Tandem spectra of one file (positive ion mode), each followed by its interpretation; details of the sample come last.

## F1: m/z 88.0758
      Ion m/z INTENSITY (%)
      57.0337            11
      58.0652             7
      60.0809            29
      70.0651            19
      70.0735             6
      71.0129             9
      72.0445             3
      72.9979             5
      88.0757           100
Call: Ion formula C4H10NO+; adduct and structure open. Estimated probability 1.00. Retention 12.0 min.
Assigned peaks: m/z 88.0757 precursor; m/z 72.0445 C3H6NO+ (CH4 lost); m/z 70.0651 C4H8N+ (H2O lost); m/z 60.0809 C3H10N+ (CO lost); m/z 58.0652 C3H8N+ (CH2O lost); m/z 57.0337 C3H5O+ (CH5N lost)

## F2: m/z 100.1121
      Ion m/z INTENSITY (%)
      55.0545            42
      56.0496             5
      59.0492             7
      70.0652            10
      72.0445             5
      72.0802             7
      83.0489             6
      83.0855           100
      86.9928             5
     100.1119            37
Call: Ion formula C6H14N+; adduct and structure open. Estimated probability 1.00. Retention 12.0 min.
Assigned peaks: m/z 100.1119 precursor; m/z 83.0855 C6H11+ (NH3 lost); m/z 72.0802 C4H10N+ (C2H4 lost); m/z 70.0652 C4H8N+ (C2H6 lost); m/z 56.0496 C3H6N+ (C3H8 lost); m/z 55.0545 C4H7+ (C2H7N lost)

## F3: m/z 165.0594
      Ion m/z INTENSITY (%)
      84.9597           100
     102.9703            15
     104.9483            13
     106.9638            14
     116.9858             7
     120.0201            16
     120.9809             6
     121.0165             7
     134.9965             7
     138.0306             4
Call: Not annotated. Retention 11.9 min.

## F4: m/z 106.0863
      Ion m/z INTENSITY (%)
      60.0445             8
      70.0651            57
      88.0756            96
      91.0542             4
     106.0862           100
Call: Diethanolamine, OCCNCCO; C4H11NO2, [M+H]+. No standard was run. Class: Organonitrogen compounds. Estimated probability 0.92. Retention 12.1 min.
Assigned peaks: m/z 106.0862 precursor; m/z 88.0756 C4H10NO+ (H2O lost); m/z 70.0651 C4H8N+ (2 H2O lost); m/z 60.0445 C2H6NO+ (C2H6O lost)
Possible structures for C4H11NO2 [M+H]+ (probability): 92% Diethanolamine, OCCNCCO; 8% none of these

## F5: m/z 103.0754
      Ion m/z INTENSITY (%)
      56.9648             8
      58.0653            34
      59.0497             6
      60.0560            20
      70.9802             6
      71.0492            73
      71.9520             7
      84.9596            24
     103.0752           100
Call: Ion C5H11O2+, likely [M+H]+ of C5H10O2; structure open. Estimated probability 0.95. Retention 12.2 min.
Assigned peaks: m/z 103.0752 precursor; m/z 71.0492 C4H7O+ (CH4O lost); m/z 59.0497 C3H7O+ (C2H4O lost)
Possible structures for C5H10O2 [M+H]+ (probability): 44% Methyl isobutyrate, COC(=O)C(C)C; 9% Methyl butyrate, CCCC(=O)OC; 47% none of these

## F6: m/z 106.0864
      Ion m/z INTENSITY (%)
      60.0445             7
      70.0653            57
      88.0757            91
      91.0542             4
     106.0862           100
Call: Diethanolamine, OCCNCCO; C4H11NO2, [M+H]+. No standard was run. Estimated probability 0.92. Retention 12.3 min.
Assigned peaks: m/z 106.0862 precursor; m/z 88.0757 C4H10NO+ (H2O lost); m/z 70.0653 C4H8N+ (2 H2O lost); m/z 60.0445 C2H6NO+ (C2H6O lost)
Possible structures for C4H11NO2 [M+H]+ (probability): 92% Diethanolamine, OCCNCCO; 8% none of these

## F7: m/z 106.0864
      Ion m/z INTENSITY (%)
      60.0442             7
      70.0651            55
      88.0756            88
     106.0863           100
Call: Diethanolamine, OCCNCCO; C4H11NO2, [M+H]+. No standard was run. Estimated probability 0.92. Retention 12.6 min.
Assigned peaks: m/z 106.0863 precursor; m/z 88.0756 C4H10NO+ (H2O lost); m/z 70.0651 C4H8N+ (2 H2O lost); m/z 60.0442 C2H6NO+ (C2H6O lost)
Possible structures for C4H11NO2 [M+H]+ (probability): 92% Diethanolamine, OCCNCCO; 8% none of these

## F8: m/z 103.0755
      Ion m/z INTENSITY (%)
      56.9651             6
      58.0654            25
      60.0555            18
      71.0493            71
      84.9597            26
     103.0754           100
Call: Ion C5H11O2+, likely [M+H]+ of C5H10O2; structure open. Estimated probability 0.94. Retention 12.7 min.
Assigned peaks: m/z 103.0754 precursor; m/z 71.0493 C4H7O+ (CH4O lost)
Possible structures for C5H10O2 [M+H]+ (probability): 44% Methyl isobutyrate, COC(=O)C(C)C; 9% Methyl butyrate, CCCC(=O)OC; 47% none of these

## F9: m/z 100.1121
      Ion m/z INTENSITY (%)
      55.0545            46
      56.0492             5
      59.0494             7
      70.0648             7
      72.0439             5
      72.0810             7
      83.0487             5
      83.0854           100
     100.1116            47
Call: Ion formula C6H14N+; adduct and structure open. Estimated probability 1.00. Retention 12.8 min.
Assigned peaks: m/z 100.1116 precursor; m/z 83.0854 C6H11+ (NH3 lost); m/z 72.0810 C4H10N+ (C2H4 lost); m/z 70.0648 C4H8N+ (C2H6 lost); m/z 56.0492 C3H6N+ (C3H8 lost); m/z 55.0545 C4H7+ (C2H7N lost)

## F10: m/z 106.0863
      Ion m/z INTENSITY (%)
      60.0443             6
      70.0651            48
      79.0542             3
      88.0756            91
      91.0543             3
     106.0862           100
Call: Diethanolamine, OCCNCCO; C4H11NO2, [M+H]+. No standard was run. Estimated probability 0.92. Retention 12.6 min.
Assigned peaks: m/z 106.0862 precursor; m/z 88.0756 C4H10NO+ (H2O lost); m/z 70.0651 C4H8N+ (2 H2O lost); m/z 60.0443 C2H6NO+ (C2H6O lost)
Possible structures for C4H11NO2 [M+H]+ (probability): 92% Diethanolamine, OCCNCCO; 8% none of these

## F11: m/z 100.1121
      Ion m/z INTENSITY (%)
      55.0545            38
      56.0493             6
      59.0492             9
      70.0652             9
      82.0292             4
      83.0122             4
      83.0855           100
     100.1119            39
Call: Ion formula C6H14N+; adduct and structure open. Estimated probability 1.00. Retention 12.2 min.
Assigned peaks: m/z 100.1119 precursor; m/z 83.0855 C6H11+ (NH3 lost); m/z 70.0652 C4H8N+ (C2H6 lost); m/z 56.0493 C3H6N+ (C3H8 lost); m/z 55.0545 C4H7+ (C2H7N lost)

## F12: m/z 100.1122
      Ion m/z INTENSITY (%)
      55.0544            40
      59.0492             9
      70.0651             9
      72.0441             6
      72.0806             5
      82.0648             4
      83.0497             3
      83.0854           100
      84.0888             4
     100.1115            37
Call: Ion formula C6H14N+; adduct and structure open. Class: Organonitrogen compounds. Estimated probability 1.00. Retention 12.3 min.
Assigned peaks: m/z 100.1115 precursor; m/z 83.0854 C6H11+ (NH3 lost); m/z 72.0806 C4H10N+ (C2H4 lost); m/z 70.0651 C4H8N+ (C2H6 lost); m/z 55.0544 C4H7+ (C2H7N lost)

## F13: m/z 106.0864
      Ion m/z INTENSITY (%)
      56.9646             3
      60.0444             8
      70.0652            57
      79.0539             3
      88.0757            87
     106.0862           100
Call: Ion formula C4H12NO2+; adduct and structure open. Class: Organonitrogen compounds. Estimated probability 1.00. Retention 12.0 min.
Assigned peaks: m/z 106.0862 precursor; m/z 88.0757 C4H10NO+ (H2O lost); m/z 70.0652 C4H8N+ (2 H2O lost); m/z 60.0444 C2H6NO+ (C2H6O lost)

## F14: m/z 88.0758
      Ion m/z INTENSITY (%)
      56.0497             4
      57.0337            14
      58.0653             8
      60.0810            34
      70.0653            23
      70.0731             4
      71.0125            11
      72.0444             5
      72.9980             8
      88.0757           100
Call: Ion formula C4H10NO+; adduct and structure open. Estimated probability 1.00. Retention 12.4 min.
Assigned peaks: m/z 88.0757 precursor; m/z 72.0444 C3H6NO+ (CH4 lost); m/z 70.0653 C4H8N+ (H2O lost); m/z 60.0810 C3H10N+ (CO lost); m/z 58.0653 C3H8N+ (CH2O lost); m/z 57.0337 C3H5O+ (CH5N lost); m/z 56.0497 C3H6N+ (CH4O lost)

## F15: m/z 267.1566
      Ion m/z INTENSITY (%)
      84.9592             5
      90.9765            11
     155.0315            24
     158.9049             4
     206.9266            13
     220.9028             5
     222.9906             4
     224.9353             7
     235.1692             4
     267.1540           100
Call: No confident match or formula. Retention 12.7 min.

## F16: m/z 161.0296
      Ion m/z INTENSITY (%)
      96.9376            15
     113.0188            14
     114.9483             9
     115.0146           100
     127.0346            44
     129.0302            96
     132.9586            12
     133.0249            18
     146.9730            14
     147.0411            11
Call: Unknown. Retention 12.8 min.

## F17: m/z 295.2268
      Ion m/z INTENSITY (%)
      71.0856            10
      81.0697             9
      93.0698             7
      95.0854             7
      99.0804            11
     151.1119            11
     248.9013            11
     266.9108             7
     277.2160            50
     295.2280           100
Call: Ion formula C18H31O3+; adduct and structure open. Estimated probability 1.00. Retention 12.5 min.
Assigned peaks: m/z 295.2280 precursor; m/z 277.2160 C18H29O2+ (H2O lost); m/z 151.1119 C10H15O+; m/z 99.0804 C6H11O+; m/z 95.0854 C7H11+; m/z 93.0698 C7H9+; m/z 81.0697 C6H9+; m/z 71.0856 C5H11+

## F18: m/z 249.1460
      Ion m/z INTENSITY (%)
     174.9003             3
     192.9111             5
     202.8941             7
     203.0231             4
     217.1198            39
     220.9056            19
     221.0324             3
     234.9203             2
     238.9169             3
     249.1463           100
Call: Ion formula C13H22NaO3+; adduct and structure open. This ion alone may not settle the call. Estimated probability 0.90. Retention 12.1 min.
Assigned peaks: m/z 249.1463 precursor; m/z 217.1198 C12H18NaO2+ (CH4O lost)

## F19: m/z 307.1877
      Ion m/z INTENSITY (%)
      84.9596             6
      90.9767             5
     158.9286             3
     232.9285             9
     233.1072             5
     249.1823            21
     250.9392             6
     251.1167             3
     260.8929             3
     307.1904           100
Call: No confident match or formula. Retention 12.9 min.

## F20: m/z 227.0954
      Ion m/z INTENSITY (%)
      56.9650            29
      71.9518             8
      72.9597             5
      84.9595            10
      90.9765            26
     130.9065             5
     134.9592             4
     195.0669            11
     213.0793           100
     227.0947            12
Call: Unassigned. Retention 12.6 min.

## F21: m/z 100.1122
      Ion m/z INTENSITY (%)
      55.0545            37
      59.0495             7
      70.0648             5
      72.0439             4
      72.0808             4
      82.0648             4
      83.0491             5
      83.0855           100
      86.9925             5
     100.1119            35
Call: Ion formula C6H14N+; adduct and structure open. Estimated probability 1.00. Retention 12.7 min.
Assigned peaks: m/z 100.1119 precursor; m/z 83.0855 C6H11+ (NH3 lost); m/z 70.0648 C4H8N+ (C2H6 lost); m/z 55.0545 C4H7+ (C2H7N lost)

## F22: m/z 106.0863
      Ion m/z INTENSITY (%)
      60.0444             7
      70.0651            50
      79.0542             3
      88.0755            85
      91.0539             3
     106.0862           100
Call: Diethanolamine, OCCNCCO; C4H11NO2, [M+H]+. No standard was run. Estimated probability 0.92. Retention 12.8 min.
Assigned peaks: m/z 106.0862 precursor; m/z 88.0755 C4H10NO+ (H2O lost); m/z 70.0651 C4H8N+ (2 H2O lost); m/z 60.0444 C2H6NO+ (C2H6O lost)
Possible structures for C4H11NO2 [M+H]+ (probability): 92% Diethanolamine, OCCNCCO; 8% none of these

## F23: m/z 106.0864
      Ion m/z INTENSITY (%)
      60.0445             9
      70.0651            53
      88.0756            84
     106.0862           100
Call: Diethanolamine, OCCNCCO; C4H11NO2, [M+H]+. No standard was run. Class: Organonitrogen compounds. Estimated probability 0.92. Retention 12.2 min.
Assigned peaks: m/z 106.0862 precursor; m/z 88.0756 C4H10NO+ (H2O lost); m/z 70.0651 C4H8N+ (2 H2O lost); m/z 60.0445 C2H6NO+ (C2H6O lost)
Possible structures for C4H11NO2 [M+H]+ (probability): 92% Diethanolamine, OCCNCCO; 8% none of these

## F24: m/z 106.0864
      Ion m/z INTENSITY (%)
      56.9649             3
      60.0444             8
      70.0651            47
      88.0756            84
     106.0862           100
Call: Ion formula C4H12NO2+; adduct and structure open. Estimated probability 1.00. Retention 12.0 min.
Assigned peaks: m/z 106.0862 precursor; m/z 88.0756 C4H10NO+ (H2O lost); m/z 70.0651 C4H8N+ (2 H2O lost); m/z 60.0444 C2H6NO+ (C2H6O lost)

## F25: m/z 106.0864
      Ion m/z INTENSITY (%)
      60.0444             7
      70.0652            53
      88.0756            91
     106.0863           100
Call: Diethanolamine, OCCNCCO; C4H11NO2, [M+H]+. No standard was run. Class: Organonitrogen compounds. Estimated probability 0.92. Retention 12.3 min.
Assigned peaks: m/z 106.0863 precursor; m/z 88.0756 C4H10NO+ (H2O lost); m/z 70.0652 C4H8N+ (2 H2O lost); m/z 60.0444 C2H6NO+ (C2H6O lost)
Possible structures for C4H11NO2 [M+H]+ (probability): 92% Diethanolamine, OCCNCCO; 8% none of these

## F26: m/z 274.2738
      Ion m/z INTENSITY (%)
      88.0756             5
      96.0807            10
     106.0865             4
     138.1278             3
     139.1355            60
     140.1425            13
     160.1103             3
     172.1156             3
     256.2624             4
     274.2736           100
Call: Ion formula C16H36NO2+; adduct and structure open. Estimated probability 1.00. Retention 12.8 min.
Assigned peaks: m/z 274.2736 precursor; m/z 256.2624 C16H34NO+ (H2O lost)

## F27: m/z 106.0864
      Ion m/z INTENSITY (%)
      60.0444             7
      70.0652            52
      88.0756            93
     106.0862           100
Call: Diethanolamine, OCCNCCO; C4H11NO2, [M+H]+. No standard was run. Estimated probability 0.92. Retention 12.7 min.
Assigned peaks: m/z 106.0862 precursor; m/z 88.0756 C4H10NO+ (H2O lost); m/z 70.0652 C4H8N+ (2 H2O lost); m/z 60.0444 C2H6NO+ (C2H6O lost)
Possible structures for C4H11NO2 [M+H]+ (probability): 92% Diethanolamine, OCCNCCO; 8% none of these

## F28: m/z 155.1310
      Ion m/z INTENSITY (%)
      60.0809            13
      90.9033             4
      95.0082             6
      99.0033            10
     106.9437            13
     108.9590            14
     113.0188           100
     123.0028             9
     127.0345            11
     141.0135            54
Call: No annotation. Retention 12.1 min.

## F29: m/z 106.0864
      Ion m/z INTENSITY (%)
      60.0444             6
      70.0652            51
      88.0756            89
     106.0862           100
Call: Diethanolamine, OCCNCCO; C4H11NO2, [M+H]+. No standard was run. Estimated probability 0.92. Retention 12.9 min.
Assigned peaks: m/z 106.0862 precursor; m/z 88.0756 C4H10NO+ (H2O lost); m/z 70.0652 C4H8N+ (2 H2O lost); m/z 60.0444 C2H6NO+ (C2H6O lost)
Possible structures for C4H11NO2 [M+H]+ (probability): 92% Diethanolamine, OCCNCCO; 8% none of these

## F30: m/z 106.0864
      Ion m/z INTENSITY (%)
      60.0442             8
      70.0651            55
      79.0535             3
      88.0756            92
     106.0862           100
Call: Ion formula C4H12NO2+; adduct and structure open. Class: Organonitrogen compounds. Estimated probability 1.00. Retention 11.8 min.
Assigned peaks: m/z 106.0862 precursor; m/z 88.0756 C4H10NO+ (H2O lost); m/z 70.0651 C4H8N+ (2 H2O lost); m/z 60.0442 C2H6NO+ (C2H6O lost)

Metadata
Organism or sample type: Mus musculus
Instrument: Q Exactive HF
This injection: material: pancreatic islets
Project: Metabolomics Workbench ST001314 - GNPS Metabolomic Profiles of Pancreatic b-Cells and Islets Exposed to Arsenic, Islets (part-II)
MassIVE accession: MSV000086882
